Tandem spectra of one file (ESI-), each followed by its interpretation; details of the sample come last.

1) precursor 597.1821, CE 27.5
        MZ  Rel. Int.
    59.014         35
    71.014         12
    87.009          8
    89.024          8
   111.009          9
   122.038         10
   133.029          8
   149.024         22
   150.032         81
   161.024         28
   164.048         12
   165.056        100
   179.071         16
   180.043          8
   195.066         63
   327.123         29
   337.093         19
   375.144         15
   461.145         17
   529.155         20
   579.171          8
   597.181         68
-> The ion is C27H33O15-. Confidence 0.95.

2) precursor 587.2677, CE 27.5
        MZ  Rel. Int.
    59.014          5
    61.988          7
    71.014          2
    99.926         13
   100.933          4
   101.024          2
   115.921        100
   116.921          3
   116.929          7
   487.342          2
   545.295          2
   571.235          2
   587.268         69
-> No annotation.

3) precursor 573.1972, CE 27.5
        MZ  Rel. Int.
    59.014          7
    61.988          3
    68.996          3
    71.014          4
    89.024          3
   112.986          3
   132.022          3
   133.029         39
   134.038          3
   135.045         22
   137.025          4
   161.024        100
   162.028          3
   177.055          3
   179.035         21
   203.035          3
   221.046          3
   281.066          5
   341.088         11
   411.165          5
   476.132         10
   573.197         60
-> C29H33O12-; most likely C29H34O12 as [M-H]-. No structure assigned. Confidence 0.97.

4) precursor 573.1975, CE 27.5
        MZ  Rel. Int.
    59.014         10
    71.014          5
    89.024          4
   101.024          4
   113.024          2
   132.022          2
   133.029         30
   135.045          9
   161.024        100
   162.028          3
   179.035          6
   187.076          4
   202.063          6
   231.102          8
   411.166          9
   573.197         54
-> C29H33O12-; most likely C29H34O12 as [M-H]-. No structure assigned. Confidence 0.97.

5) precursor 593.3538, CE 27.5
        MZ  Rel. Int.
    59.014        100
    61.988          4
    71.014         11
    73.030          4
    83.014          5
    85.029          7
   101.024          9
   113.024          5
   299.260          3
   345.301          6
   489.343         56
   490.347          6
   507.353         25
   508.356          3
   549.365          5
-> C29H53O12-; most likely C29H54O12 as [M-H]-. No structure assigned. Confidence 0.96.

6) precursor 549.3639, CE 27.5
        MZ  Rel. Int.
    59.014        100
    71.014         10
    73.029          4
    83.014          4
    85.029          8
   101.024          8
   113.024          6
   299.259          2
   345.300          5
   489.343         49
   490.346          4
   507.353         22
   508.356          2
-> The ion is C28H53O10-. Confidence 0.99.

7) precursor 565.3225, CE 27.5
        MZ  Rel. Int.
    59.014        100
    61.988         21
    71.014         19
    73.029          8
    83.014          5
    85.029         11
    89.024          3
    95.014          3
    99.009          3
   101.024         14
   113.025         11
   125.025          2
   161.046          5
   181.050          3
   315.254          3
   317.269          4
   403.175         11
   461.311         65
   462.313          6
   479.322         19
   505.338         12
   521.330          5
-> The ion is C27H49O12-. Confidence 0.96.

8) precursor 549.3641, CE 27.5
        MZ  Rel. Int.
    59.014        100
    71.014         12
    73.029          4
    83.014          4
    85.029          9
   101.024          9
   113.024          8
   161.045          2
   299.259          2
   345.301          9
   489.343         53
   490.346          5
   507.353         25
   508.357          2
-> The ion is C28H53O10-. Confidence 0.99.

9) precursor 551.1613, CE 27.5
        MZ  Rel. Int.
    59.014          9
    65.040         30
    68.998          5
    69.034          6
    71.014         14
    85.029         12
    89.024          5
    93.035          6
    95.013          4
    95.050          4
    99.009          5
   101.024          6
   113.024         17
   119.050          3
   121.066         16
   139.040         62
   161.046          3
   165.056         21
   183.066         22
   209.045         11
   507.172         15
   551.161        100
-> C22H31O16-; most likely C22H32O16 as [M-H]-. No structure assigned. Confidence 0.98.

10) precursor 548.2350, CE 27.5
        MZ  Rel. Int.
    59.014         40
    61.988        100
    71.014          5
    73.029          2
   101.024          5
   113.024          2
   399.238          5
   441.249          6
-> Tentative composition C24H38NO13-. Confidence 0.57.

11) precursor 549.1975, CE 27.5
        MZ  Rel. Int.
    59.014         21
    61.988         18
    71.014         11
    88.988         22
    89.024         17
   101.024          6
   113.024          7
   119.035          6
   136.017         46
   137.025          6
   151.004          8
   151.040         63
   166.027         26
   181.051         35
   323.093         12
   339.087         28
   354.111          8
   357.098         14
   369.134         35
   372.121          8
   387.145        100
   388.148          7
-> The ion is C27H33O12-. Confidence 1.00.

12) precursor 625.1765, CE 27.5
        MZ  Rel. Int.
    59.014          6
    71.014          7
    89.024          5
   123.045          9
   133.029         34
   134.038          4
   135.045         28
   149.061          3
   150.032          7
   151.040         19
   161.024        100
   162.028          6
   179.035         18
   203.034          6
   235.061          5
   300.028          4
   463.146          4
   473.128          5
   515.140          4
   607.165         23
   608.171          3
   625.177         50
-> C28H33O16-; most likely C28H34O16 as [M-H]-. No structure assigned. Confidence 0.99.

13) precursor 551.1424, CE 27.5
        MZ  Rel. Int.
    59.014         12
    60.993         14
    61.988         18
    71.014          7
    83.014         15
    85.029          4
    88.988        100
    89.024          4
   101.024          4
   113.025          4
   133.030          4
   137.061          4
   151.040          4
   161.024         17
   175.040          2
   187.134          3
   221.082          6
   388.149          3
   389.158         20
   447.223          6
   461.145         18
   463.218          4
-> The ion is C25H27O14-. Confidence 0.96.

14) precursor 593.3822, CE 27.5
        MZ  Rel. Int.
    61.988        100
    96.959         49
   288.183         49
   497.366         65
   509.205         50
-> No confident match or formula.

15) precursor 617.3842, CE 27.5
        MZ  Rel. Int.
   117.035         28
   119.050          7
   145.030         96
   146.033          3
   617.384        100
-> Level 3: C39H54O6 | [M-H]- | 3-O-E-p-coumaroyl alphitolic acid or isomer | CC(=C)C1CCC2(C(=O)O)CCC3(C)C(CCC4C5(C)CC(O)C(OC(=O)C=Cc6ccc(O)cc6)C(C)(C)C5CCC43C)C12. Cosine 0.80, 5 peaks.

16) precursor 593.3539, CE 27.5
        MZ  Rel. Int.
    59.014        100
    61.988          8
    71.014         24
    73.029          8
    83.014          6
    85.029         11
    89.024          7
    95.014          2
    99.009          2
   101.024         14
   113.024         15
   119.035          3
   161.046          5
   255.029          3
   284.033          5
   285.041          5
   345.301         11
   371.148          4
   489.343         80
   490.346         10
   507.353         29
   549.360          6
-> C29H53O12-; most likely C29H54O12 as [M-H]-. No structure assigned. Confidence 0.96.

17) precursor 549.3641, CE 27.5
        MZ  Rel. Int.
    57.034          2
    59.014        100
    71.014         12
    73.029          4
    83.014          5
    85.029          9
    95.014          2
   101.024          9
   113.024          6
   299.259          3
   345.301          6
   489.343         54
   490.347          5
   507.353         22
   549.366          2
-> The ion is C28H53O10-. Confidence 0.99.

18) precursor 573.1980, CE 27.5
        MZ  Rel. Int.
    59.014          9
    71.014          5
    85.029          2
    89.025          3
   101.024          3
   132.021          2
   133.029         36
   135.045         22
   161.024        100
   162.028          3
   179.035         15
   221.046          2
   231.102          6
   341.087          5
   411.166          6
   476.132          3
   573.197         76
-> C29H33O12-; most likely C29H34O12 as [M-H]-. No structure assigned. Class: Cinnamic acids and derivatives. Confidence 0.97.

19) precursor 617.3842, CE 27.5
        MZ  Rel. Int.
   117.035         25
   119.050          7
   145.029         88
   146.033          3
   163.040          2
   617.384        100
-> Formula C39H54O6, ion [M-H]-. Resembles 3-O-E-p-coumaroyl alphitolic acid (C=C(C)C1CCC2(C(=O)O)CCC3(C)C(CCC4C5(C)CC(O)C(OC(=O)C=Cc6ccc(O)cc6)C(C)(C)C5CCC43C)C12) but not peak for peak; possibly an isomer. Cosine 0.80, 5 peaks.

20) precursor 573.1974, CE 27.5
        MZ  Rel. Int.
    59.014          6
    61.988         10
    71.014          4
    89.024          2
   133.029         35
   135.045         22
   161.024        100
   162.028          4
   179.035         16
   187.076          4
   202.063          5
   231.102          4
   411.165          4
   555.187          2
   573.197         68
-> The ion is C29H33O12-. Confidence 0.97.

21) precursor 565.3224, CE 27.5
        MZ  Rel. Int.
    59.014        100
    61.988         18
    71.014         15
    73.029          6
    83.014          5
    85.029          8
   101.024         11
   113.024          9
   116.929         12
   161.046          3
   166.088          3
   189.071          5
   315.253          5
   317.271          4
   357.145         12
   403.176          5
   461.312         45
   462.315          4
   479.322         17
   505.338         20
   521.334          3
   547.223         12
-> The ion is C27H49O12-. Confidence 0.96.

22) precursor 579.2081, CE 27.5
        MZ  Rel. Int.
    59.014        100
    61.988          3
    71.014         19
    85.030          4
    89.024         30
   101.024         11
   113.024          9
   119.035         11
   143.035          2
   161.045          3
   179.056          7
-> Tentative composition C28H35O13-. Confidence 0.81.

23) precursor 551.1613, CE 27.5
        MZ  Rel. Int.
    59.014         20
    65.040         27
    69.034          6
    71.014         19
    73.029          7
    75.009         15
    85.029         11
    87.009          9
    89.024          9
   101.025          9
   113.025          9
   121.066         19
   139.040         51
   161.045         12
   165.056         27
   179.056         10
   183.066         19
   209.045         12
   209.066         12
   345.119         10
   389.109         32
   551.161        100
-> C22H31O16-; most likely C22H32O16 as [M-H]-. No structure assigned. Confidence 1.00.

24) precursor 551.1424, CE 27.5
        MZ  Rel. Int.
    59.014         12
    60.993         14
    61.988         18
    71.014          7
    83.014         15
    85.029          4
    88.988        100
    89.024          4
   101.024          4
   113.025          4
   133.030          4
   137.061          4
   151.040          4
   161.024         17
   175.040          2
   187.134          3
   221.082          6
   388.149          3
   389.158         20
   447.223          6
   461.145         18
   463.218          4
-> The ion is C25H27O14-. Confidence 0.96.

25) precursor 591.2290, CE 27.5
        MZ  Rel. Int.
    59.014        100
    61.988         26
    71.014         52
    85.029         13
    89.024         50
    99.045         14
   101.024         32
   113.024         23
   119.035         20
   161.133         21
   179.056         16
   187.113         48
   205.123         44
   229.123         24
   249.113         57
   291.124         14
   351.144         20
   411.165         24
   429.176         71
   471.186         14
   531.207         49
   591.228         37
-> The ion is C26H39O15-. Confidence 0.99.

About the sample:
Source given for the study: Forsythia viridissima
Acquired on: Q Exactive
Title: Reference metabolome of Forsythia viridissima, several tissues, redundant spectra removed
